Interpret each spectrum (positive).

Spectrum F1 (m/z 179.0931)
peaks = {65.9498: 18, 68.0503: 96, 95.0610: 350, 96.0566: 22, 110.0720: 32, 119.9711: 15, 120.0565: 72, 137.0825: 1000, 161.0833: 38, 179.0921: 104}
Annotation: The ion is C8H11N4O+. Confidence 1.00. It comes off at 982 s.
Annotated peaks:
68.0503 C4H6N+
95.0610 C5H7N2+ (loss of C3H4N2O)
120.0565 C6H6N3+ (loss of C2H5NO)
137.0825 C6H9N4+ (loss of C2H2O)
179.0921 C8H11N4O+ precursor

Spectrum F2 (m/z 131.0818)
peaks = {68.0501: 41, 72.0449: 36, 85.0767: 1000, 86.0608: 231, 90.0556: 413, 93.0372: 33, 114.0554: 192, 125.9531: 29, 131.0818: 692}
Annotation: The ion is C5H11N2O2+. Class: Carboxylic acids and derivatives. Confidence 1.00. It comes off at 984 s.
Annotated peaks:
68.0501 C4H6N+ (loss of CH5NO2)
85.0767 C4H9N2+ (loss of CH2O2)
86.0608 C4H8NO+ (loss of CH3NO)
90.0556 C3H8NO2+ (loss of C2H3N)
114.0554 C5H8NO2+ (loss of NH3)
131.0818 C5H11N2O2+ precursor

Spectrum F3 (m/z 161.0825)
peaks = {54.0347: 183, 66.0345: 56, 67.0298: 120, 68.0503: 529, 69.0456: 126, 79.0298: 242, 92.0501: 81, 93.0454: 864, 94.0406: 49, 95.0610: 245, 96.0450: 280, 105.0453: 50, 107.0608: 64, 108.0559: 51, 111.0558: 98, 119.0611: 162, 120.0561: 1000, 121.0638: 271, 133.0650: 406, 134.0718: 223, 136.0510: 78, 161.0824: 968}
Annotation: The ion is C8H9N4+. Confidence 1.00. It comes off at 983 s.
Annotated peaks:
54.0347 C3H4N+
66.0345 C4H4N+ (loss of C4H5N3)
67.0298 C3H3N2+ (loss of C5H6N2)
68.0503 C4H6N+ (loss of C4H3N3)
69.0456 C3H5N2+ (loss of C5H4N2)
79.0298 C4H3N2+ (loss of C4H6N2)
92.0501 C6H6N+ (loss of C2H3N3)
93.0454 C5H5N2+ (loss of C3H4N2)
94.0406 C4H4N3+ (loss of C4H5N)
95.0610 C5H7N2+ (loss of C3H2N2)
105.0453 C6H5N2+ (loss of C2H4N2)
107.0608 C6H7N2+ (loss of C2H2N2)
108.0559 C5H6N3+ (loss of C3H3N)
119.0611 C7H7N2+ (loss of CH2N2)
120.0561 C6H6N3+ (loss of C2H3N)
121.0638 C6H7N3+•
133.0650 C7H7N3+•
134.0718 C7H8N3+ (loss of HCN)
161.0824 C8H9N4+ precursor

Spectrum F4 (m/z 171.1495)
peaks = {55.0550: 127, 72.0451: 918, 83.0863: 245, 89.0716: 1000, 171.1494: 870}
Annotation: Likely formula C9H18N2O ([M+H]+, ion C9H19N2O+). Confidence 0.91. It comes off at 987 s.
Annotated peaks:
55.0550 C4H7+
72.0451 C3H6NO+ (loss of C6H13N)
83.0863 C6H11+ (loss of C3H8N2O)
89.0716 C3H9N2O+ (loss of C6H10)
171.1494 C9H19N2O+ precursor
Structure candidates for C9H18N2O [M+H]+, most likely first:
28% 3-Cyclohexyl-1,1-dimethylurea, CN(C)C(=O)NC1CCCCC1
72% none of these

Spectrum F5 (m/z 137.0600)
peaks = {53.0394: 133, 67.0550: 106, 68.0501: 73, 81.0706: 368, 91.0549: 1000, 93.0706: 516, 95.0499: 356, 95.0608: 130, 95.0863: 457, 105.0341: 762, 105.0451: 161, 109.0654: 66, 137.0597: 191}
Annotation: The ion is C8H9O2+. Class: Benzene and substituted derivatives. Confidence 1.00. It comes off at 990 s.
Annotated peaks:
53.0394 C4H5+ (loss of C4H4O2)
67.0550 C5H7+ (loss of C3H2O2)
81.0706 C6H9+ (loss of C2O2)
91.0549 C7H7+ (loss of CH2O2)
93.0706 C7H9+ (loss of CO2)
95.0499 C6H7O+ (loss of C2H2O)
105.0341 C7H5O+ (loss of CH4O)
109.0654 C7H9O+ (loss of CO)
137.0597 C8H9O2+ precursor

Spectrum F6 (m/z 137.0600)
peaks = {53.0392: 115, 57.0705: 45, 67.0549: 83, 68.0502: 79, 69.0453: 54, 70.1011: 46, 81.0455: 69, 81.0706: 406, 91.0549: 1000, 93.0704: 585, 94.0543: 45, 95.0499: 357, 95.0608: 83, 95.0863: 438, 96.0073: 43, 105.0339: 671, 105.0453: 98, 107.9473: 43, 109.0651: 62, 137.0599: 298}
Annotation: The ion is C8H9O2+. Class: Benzene and substituted derivatives. Confidence 1.00. It comes off at 984 s.
Annotated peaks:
53.0392 C4H5+ (loss of C4H4O2)
67.0549 C5H7+ (loss of C3H2O2)
81.0706 C6H9+ (loss of C2O2)
91.0549 C7H7+ (loss of CH2O2)
93.0704 C7H9+ (loss of CO2)
95.0499 C6H7O+ (loss of C2H2O)
105.0339 C7H5O+ (loss of CH4O)
109.0651 C7H9O+ (loss of CO)
137.0599 C8H9O2+ precursor

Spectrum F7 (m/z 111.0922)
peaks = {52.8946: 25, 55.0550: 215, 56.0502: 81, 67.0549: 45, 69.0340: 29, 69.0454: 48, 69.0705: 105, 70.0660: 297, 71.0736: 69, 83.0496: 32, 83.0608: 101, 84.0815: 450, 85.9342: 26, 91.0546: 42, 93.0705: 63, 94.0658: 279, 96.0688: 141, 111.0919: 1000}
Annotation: The ion is C6H11N2+. Confidence 1.00. It comes off at 982 s.
Annotated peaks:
55.0550 C4H7+ (loss of C2H4N2)
56.0502 C3H6N+ (loss of C3H5N)
67.0549 C5H7+ (loss of CH4N2)
69.0454 C3H5N2+ (loss of C3H6)
69.0705 C5H9+ (loss of CH2N2)
70.0660 C4H8N+ (loss of C2H3N)
83.0608 C4H7N2+ (loss of C2H4)
84.0815 C5H10N+ (loss of HCN)
94.0658 C6H8N+ (loss of NH3)
111.0919 C6H11N2+ precursor

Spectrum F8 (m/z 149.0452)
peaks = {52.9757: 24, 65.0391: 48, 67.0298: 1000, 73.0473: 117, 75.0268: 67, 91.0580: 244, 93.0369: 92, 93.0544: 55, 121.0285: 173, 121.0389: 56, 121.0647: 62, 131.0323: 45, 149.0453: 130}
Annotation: No confident match or formula. It comes off at 981 s.

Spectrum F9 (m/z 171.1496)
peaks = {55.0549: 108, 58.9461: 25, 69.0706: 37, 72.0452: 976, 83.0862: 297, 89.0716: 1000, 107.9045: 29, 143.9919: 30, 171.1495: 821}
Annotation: Likely formula C9H18N2O ([M+H]+, ion C9H19N2O+). Confidence 0.90. It comes off at 992 s.
Annotated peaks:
55.0549 C4H7+
72.0452 C3H6NO+ (loss of C6H13N)
83.0862 C6H11+ (loss of C3H8N2O)
89.0716 C3H9N2O+ (loss of C6H10)
171.1495 C9H19N2O+ precursor
Structure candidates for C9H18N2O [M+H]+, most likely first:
28% 3-Cyclohexyl-1,1-dimethylurea, CN(C)C(=O)NC1CCCCC1
72% none of these

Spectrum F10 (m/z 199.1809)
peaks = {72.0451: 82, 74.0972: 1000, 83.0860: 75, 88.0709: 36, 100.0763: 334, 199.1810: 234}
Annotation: Likely formula C11H22N2O ([M+H]+, ion C11H23N2O+). Class: Organic carbonic acids and derivatives. Confidence 0.96. It comes off at 979 s.
Annotated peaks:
72.0451 C3H6NO+
74.0972 C4H12N+
83.0860 C6H11+
100.0763 C5H10NO+ (loss of C6H13N)
199.1810 C11H23N2O+ precursor
Structure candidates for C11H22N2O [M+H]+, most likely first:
20% 3-cyclohexyl-1,1-diethylurea, CCN(CC)C(=O)NC1CCCCC1
80% none of these

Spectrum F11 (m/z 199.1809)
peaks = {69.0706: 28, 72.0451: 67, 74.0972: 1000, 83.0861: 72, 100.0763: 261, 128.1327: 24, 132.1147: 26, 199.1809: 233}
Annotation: Likely formula C11H22N2O ([M+H]+, ion C11H23N2O+). Class: Organic carbonic acids and derivatives. Confidence 0.96. It comes off at 991 s.
Annotated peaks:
72.0451 C3H6NO+
74.0972 C4H12N+
83.0861 C6H11+
100.0763 C5H10NO+ (loss of C6H13N)
199.1809 C11H23N2O+ precursor
Structure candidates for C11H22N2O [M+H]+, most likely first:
20% 3-cyclohexyl-1,1-diethylurea, CCN(CC)C(=O)NC1CCCCC1
80% none of these

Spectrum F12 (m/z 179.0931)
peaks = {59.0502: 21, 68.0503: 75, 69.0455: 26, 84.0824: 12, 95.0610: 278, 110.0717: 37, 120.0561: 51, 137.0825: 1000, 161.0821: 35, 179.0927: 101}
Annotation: The ion is C8H11N4O+. Confidence 1.00. It comes off at 993 s.
Annotated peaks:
68.0503 C4H6N+
95.0610 C5H7N2+ (loss of C3H4N2O)
120.0561 C6H6N3+ (loss of C2H5NO)
137.0825 C6H9N4+ (loss of C2H2O)
179.0927 C8H11N4O+ precursor

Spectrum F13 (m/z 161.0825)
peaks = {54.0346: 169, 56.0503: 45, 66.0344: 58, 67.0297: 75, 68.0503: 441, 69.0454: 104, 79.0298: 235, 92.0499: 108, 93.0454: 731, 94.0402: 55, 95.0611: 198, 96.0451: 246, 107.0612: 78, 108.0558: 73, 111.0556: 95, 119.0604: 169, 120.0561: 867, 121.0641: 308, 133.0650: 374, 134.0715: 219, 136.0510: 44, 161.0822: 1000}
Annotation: The ion is C8H9N4+. Confidence 1.00. It comes off at 989 s.
Annotated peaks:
54.0346 C3H4N+
56.0503 C3H6N+
66.0344 C4H4N+ (loss of C4H5N3)
67.0297 C3H3N2+ (loss of C5H6N2)
68.0503 C4H6N+ (loss of C4H3N3)
69.0454 C3H5N2+ (loss of C5H4N2)
79.0298 C4H3N2+ (loss of C4H6N2)
92.0499 C6H6N+ (loss of C2H3N3)
93.0454 C5H5N2+ (loss of C3H4N2)
94.0402 C4H4N3+ (loss of C4H5N)
95.0611 C5H7N2+ (loss of C3H2N2)
107.0612 C6H7N2+ (loss of C2H2N2)
108.0558 C5H6N3+ (loss of C3H3N)
119.0604 C7H7N2+ (loss of CH2N2)
120.0561 C6H6N3+ (loss of C2H3N)
121.0641 C6H7N3+•
133.0650 C7H7N3+•
134.0715 C7H8N3+ (loss of HCN)
161.0822 C8H9N4+ precursor

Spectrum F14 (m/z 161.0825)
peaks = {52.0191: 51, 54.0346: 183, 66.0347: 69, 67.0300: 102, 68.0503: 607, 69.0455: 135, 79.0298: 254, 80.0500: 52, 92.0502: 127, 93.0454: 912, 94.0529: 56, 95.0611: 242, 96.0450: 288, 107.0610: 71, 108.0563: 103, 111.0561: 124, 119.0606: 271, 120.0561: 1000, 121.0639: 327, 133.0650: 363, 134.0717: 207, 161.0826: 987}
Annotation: The ion is C8H9N4+. Confidence 1.00. It comes off at 995 s.
Annotated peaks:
52.0191 C3H2N+
54.0346 C3H4N+
66.0347 C4H4N+ (loss of C4H5N3)
67.0300 C3H3N2+ (loss of C5H6N2)
68.0503 C4H6N+ (loss of C4H3N3)
69.0455 C3H5N2+ (loss of C5H4N2)
79.0298 C4H3N2+ (loss of C4H6N2)
80.0500 C5H6N+ (loss of C3H3N3)
92.0502 C6H6N+ (loss of C2H3N3)
93.0454 C5H5N2+ (loss of C3H4N2)
95.0611 C5H7N2+ (loss of C3H2N2)
107.0610 C6H7N2+ (loss of C2H2N2)
108.0563 C5H6N3+ (loss of C3H3N)
119.0606 C7H7N2+ (loss of CH2N2)
120.0561 C6H6N3+ (loss of C2H3N)
121.0639 C6H7N3+•
133.0650 C7H7N3+•
134.0717 C7H8N3+ (loss of HCN)
161.0826 C8H9N4+ precursor

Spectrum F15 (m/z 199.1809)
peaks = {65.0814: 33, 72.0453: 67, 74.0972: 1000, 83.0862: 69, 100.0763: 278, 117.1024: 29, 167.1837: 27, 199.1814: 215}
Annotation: Likely formula C11H22N2O ([M+H]+, ion C11H23N2O+). Class: Organic carbonic acids and derivatives. Confidence 0.96. It comes off at 985 s.
Annotated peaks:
72.0453 C3H6NO+
74.0972 C4H12N+
83.0862 C6H11+
100.0763 C5H10NO+ (loss of C6H13N)
199.1814 C11H23N2O+ precursor
Structure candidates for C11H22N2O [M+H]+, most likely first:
20% 3-cyclohexyl-1,1-diethylurea, CCN(CC)C(=O)NC1CCCCC1
80% none of these

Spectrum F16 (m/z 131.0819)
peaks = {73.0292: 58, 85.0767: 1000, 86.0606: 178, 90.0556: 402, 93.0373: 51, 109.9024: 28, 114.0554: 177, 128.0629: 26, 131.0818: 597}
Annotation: The ion is C5H11N2O2+. Class: Carboxylic acids and derivatives. Confidence 1.00. It comes off at 991 s.
Annotated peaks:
73.0292 C3H5O2+ (loss of C2H6N2)
85.0767 C4H9N2+ (loss of CH2O2)
86.0606 C4H8NO+ (loss of CH3NO)
90.0556 C3H8NO2+ (loss of C2H3N)
114.0554 C5H8NO2+ (loss of NH3)
131.0818 C5H11N2O2+ precursor

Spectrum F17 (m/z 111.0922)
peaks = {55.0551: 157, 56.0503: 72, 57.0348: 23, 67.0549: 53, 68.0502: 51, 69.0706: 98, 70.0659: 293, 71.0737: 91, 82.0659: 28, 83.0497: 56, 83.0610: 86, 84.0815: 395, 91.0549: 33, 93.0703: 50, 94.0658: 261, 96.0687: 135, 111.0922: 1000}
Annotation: The ion is C6H11N2+. Confidence 1.00. It comes off at 993 s.
Annotated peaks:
55.0551 C4H7+ (loss of C2H4N2)
56.0503 C3H6N+ (loss of C3H5N)
67.0549 C5H7+ (loss of CH4N2)
68.0502 C4H6N+ (loss of C2H5N)
69.0706 C5H9+ (loss of CH2N2)
70.0659 C4H8N+ (loss of C2H3N)
82.0659 C5H8N+ (loss of CH3N)
83.0610 C4H7N2+ (loss of C2H4)
84.0815 C5H10N+ (loss of HCN)
94.0658 C6H8N+ (loss of NH3)
111.0922 C6H11N2+ precursor

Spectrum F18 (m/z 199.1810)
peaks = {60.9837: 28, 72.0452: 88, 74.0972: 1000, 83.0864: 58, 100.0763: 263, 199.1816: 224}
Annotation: Likely formula C11H22N2O ([M+H]+, ion C11H23N2O+). Class: Organic carbonic acids and derivatives. Confidence 0.96. It comes off at 996 s.
Annotated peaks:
72.0452 C3H6NO+
74.0972 C4H12N+
83.0864 C6H11+
100.0763 C5H10NO+ (loss of C6H13N)
199.1816 C11H23N2O+ precursor
Structure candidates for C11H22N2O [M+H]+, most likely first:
20% 3-cyclohexyl-1,1-diethylurea, CCN(CC)C(=O)NC1CCCCC1
80% none of these

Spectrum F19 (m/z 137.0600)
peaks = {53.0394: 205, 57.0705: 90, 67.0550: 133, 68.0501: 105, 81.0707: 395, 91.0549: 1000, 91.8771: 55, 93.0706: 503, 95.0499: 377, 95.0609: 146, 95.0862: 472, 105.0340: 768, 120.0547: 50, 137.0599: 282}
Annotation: The ion is C8H9O2+. Class: Benzene and substituted derivatives. Confidence 1.00. It comes off at 995 s.
Annotated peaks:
53.0394 C4H5+ (loss of C4H4O2)
67.0550 C5H7+ (loss of C3H2O2)
81.0707 C6H9+ (loss of C2O2)
91.0549 C7H7+ (loss of CH2O2)
93.0706 C7H9+ (loss of CO2)
95.0499 C6H7O+ (loss of C2H2O)
105.0340 C7H5O+ (loss of CH4O)
137.0599 C8H9O2+ precursor

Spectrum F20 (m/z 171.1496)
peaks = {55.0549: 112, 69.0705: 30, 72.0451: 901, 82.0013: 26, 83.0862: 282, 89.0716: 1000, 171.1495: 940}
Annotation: Likely formula C9H18N2O ([M+H]+, ion C9H19N2O+). Confidence 0.90. It comes off at 981 s.
Annotated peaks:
55.0549 C4H7+
72.0451 C3H6NO+ (loss of C6H13N)
83.0862 C6H11+ (loss of C3H8N2O)
89.0716 C3H9N2O+ (loss of C6H10)
171.1495 C9H19N2O+ precursor
Structure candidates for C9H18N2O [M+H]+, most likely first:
28% 3-Cyclohexyl-1,1-dimethylurea, CN(C)C(=O)NC1CCCCC1
72% none of these

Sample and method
Species: Synechococcus elongatus
Acquired on: Q Exactive HF
Preparation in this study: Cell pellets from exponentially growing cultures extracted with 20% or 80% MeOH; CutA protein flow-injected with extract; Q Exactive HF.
Study design: Native metabolomics: purified E.coli CutA protein was flow-injected against cell extracts to find bound small molecules. Extracts came from E.coli BW25113 and Synechococcus elongatus PCC 7942, wild type or cutA deletion, extracted with 20% or 80% methanol, with medium controls.
Treatment: CutA protein flow injection
Extract: 80% methanol
Genotype: wild type
Data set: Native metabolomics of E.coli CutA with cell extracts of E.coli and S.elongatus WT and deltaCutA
